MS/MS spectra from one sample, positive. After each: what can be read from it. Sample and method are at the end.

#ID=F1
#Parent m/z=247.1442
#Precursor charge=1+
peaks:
	'247.145' '63.0' (C14H19N2O2+ (precursor))
	'230.118' '100.0' (C14H16NO2+ (NH3 lost))
	'204.138' '7.2' (C13H18NO+ (HNCO lost))
	'202.123' '18.6' (C13H16NO+ (CH3NO lost))
	'188.107' '34.7' (C12H14NO+ (C2H5NO lost))
	'187.112' '23.3' (C13H15O+ (CH4N2O lost))
	'184.112' '7.1' (C13H14N+ (CH5NO2 lost))
	'173.096' '8.8' (C12H13O+ (C2H6N2O lost))
	'159.080' '6.2' (C11H11O+ (C3H8N2O lost))
	'98.097' '8.2' (C6H12N+)
Assignment: Ion formula C14H19N2O2+; adduct and structure open. (p = 0.99). RT = 4.4 min

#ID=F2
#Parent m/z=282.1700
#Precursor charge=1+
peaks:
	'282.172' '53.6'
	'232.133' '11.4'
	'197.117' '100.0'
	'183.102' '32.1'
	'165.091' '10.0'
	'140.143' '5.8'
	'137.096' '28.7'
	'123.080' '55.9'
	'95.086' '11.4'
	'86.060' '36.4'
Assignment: No confident match or formula. RT = 4.5 min

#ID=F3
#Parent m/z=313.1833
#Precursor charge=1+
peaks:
	'313.184' '100.0' (C17H29O3S+ (precursor))
	'295.173' '44.5' (C17H27O2S+ (H2O lost))
	'159.048' '24.7' (C7H11O2S+)
	'157.032' '32.8' (C7H9O2S+)
	'145.101' '23.4' (C11H13+)
	'141.037' '56.0' (C7H9OS+)
	'113.042' '29.2' (C6H9S+)
	'111.026' '39.8' (C6H7S+)
	'97.011' '38.0' (C5H5S+)
	'81.070' '23.6' (C6H9+)
Assignment: Tentative composition C17H29O3S+. (p = 0.85). RT = 4.5 min

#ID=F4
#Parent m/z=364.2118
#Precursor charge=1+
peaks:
	'364.212' '100.0' (C20H30NO5+ (precursor))
	'347.154' '2.3'
	'318.982' '2.5'
	'229.123' '2.6' (C15H17O2+)
	'145.101' '2.6' (C11H13+)
	'141.054' '2.6' (C7H9O3+)
	'119.085' '5.0' (C9H11+)
	'100.076' '13.2' (C5H10NO+)
	'99.044' '2.3' (C5H7O2+)
	'95.049' '3.0' (C6H7O+)
Assignment: Ion formula C20H30NO5+; adduct and structure open. (p = 0.97). RT = 4.3 min

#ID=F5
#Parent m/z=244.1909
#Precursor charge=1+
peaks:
	'244.191' '100.0' (C13H26NO3+ (precursor))
	'226.180' '47.4' (C13H24NO2+ (H2O lost))
	'226.123' '4.8'
	'208.170' '9.7' (C13H22NO+ (2 H2O lost))
	'184.170' '27.3' (C11H22NO+ (C2H4O2 lost))
	'166.159' '71.1' (C11H20N+ (C2H6O3 lost))
	'142.086' '4.4' (C7H12NO2+)
	'124.112' '2.9' (C8H14N+)
	'84.081' '2.2'
	'81.070' '2.3'
Assignment: C13H26NO3+; most likely C13H25NO3 as [M+H]+. No structure assigned. (p = 0.96). RT = 4.7 min

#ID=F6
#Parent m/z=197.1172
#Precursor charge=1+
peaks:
	'197.117' '75.0' (C11H17O3+ (precursor))
	'179.107' '100.0' (C11H15O2+ (H2O lost))
	'161.096' '35.2' (C11H13O+ (2 H2O lost))
	'151.112' '9.8' (C10H15O+ (CH2O2 lost))
	'137.096' '10.6' (C9H13O+ (C2H4O2 lost))
	'135.117' '52.5' (C10H15+ (CH2O3 lost))
	'133.101' '47.8' (C10H13+ (CH2O2 + H2O lost))
	'107.086' '45.2' (C8H11+ (C3H6O3 lost))
	'105.070' '9.9' (C8H9+ (C3H8O3 lost))
	'93.070' '13.1' (C7H9+)
Assignment: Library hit: Loliolide; C11H16O3; [M+H]+; CC1(C)CC(O)CC2(C)OC(=O)C=C12. Possibly an in-source product of F2. RT = 4.6 min

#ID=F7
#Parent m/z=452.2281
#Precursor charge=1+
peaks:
	'452.227' '100.0' (C23H34NO8+ (precursor))
	'434.218' '27.0' (C23H32NO7+ (H2O lost))
	'416.208' '21.7' (C23H30NO6+ (2 H2O lost))
	'398.194' '8.6' (C20H30O8+•)
	'380.183' '3.3' (C20H28O7+•)
	'372.215' '3.3' (C19H32O7+•)
	'356.185' '9.5' (C21H26NO4+ (C2H8O4 lost))
	'208.096' '4.8' (C11H14NO3+)
	'142.950' '3.0'
	'88.039' '2.6' (C3H6NO2+)
Assignment: Ion C23H34NO8+; neutral C23H33NO8, RDBE 8; structure open. RT = 4.8 min

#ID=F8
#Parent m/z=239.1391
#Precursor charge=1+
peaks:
	'239.143' '2.9'
	'221.129' '15.9' (C12H17N2O2+ (H2O lost))
	'207.113' '100.0' (C11H15N2O2+ (CH4O lost))
	'197.128' '84.1' (C10H17N2O2+ (C2H2O lost))
	'189.102' '8.4' (C11H13N2O+ (CH6O2 lost))
	'183.113' '1.6'
	'179.105' '1.8'
	'175.112' '1.9'
	'165.102' '19.8' (C9H13N2O+ (C3H6O2 lost))
	'161.096' '1.8'
Assignment: C12H19N2O3+; most likely C12H18N2O3 as [M+H]+. No structure assigned. (p = 0.92). RT = 4.4 min

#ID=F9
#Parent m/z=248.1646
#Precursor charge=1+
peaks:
	'248.165' '100.0' (C15H22NO2+ (precursor))
	'230.154' '10.3' (C15H20NO+ (H2O lost))
	'202.122' '1.9' (C13H16NO+ (C2H6O lost))
	'195.117' '2.0' (C15H15+ (2 H2O + NH3 lost))
	'138.091' '7.4' (C8H12NO+)
	'131.086' '2.3' (C10H11+)
	'129.070' '2.2' (C10H9+)
	'120.081' '3.3' (C8H10N+)
	'117.070' '14.1' (C9H9+)
	'91.054' '5.9' (C7H7+)
Assignment: C15H22NO2+; most likely C15H21NO2 as [M+H]+. No structure assigned. (p = 0.92). RT = 4.5 min

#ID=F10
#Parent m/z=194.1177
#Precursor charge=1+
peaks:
	'194.117' '52.0' (C11H16NO2+ (precursor))
	'163.075' '4.4' (C10H11O2+ (CH5N lost))
	'152.107' '100.0' (C9H14NO+ (C2H2O lost))
	'135.044' '8.6' (C8H7O2+ (C3H9N lost))
	'121.065' '90.3' (C8H9O+ (C3H7NO lost))
	'111.968' '1.9'
	'109.065' '4.6' (C7H9O+ (C4H7NO lost))
	'103.054' '2.0'
	'93.070' '5.7' (C7H9+)
	'91.054' '2.3'
Assignment: C11H16NO2+; most likely C11H15NO2 as [M+H]+. No structure assigned. (p = 0.85). RT = 4.7 min.
Structure candidates for C11H15NO2 [M+H]+, most likely first: [3-[2-(methylamino)ethyl]phenyl] acetate, CNCCc1cccc(OC(C)=O)c1, p=0.30 | N-[2-(4-hydroxyphenyl)ethyl]-N-methylacetamide, CC(=O)N(C)CCc1ccc(O)cc1, p=0.12 | not listed, p=0.58

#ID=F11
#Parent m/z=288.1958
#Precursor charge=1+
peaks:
	'288.196' '100.0' (C18H26NO2+ (precursor))
	'270.186' '0.6'
	'270.149' '0.7'
	'244.170' '0.9' (C16H22NO+ (C2H4O lost))
	'228.175' '0.8' (C16H22N+ (C2H4O2 lost))
	'161.096' '2.1' (C11H13O+)
	'150.128' '10.2' (C10H16N+)
	'133.101' '0.9' (C10H13+)
	'105.070' '0.7' (C8H9+)
	'96.081' '9.4' (C6H10N+)
Assignment: Ion formula C18H26NO2+; adduct and structure open. (p = 0.99). RT = 4.4 min

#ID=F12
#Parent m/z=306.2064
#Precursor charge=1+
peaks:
	'306.207' '100.0' (C18H28NO3+ (precursor))
	'288.196' '3.1' (C18H26NO2+ (H2O lost))
	'288.161' '1.9'
	'288.126' '2.1'
	'265.154' '1.8'
	'265.119' '1.4'
	'204.101' '5.4' (C12H14NO2+)
	'172.075' '1.3'
	'133.101' '1.2' (C10H13+)
	'105.070' '2.0' (C8H9+)
Assignment: Ion formula C18H28NO3+; adduct and structure open. (p = 0.96). RT = 4.6 min

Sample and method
Source given for the study: environmental samples
Instrument: Q Exactive
Material: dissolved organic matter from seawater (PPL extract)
Extract: solid phase extraction (PPL), methanol
Setting: oxycline
Method: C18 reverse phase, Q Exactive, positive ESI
Title: Lab ETNP 2017 and 2018
Tags: DOM, marine metabolomes
Accession: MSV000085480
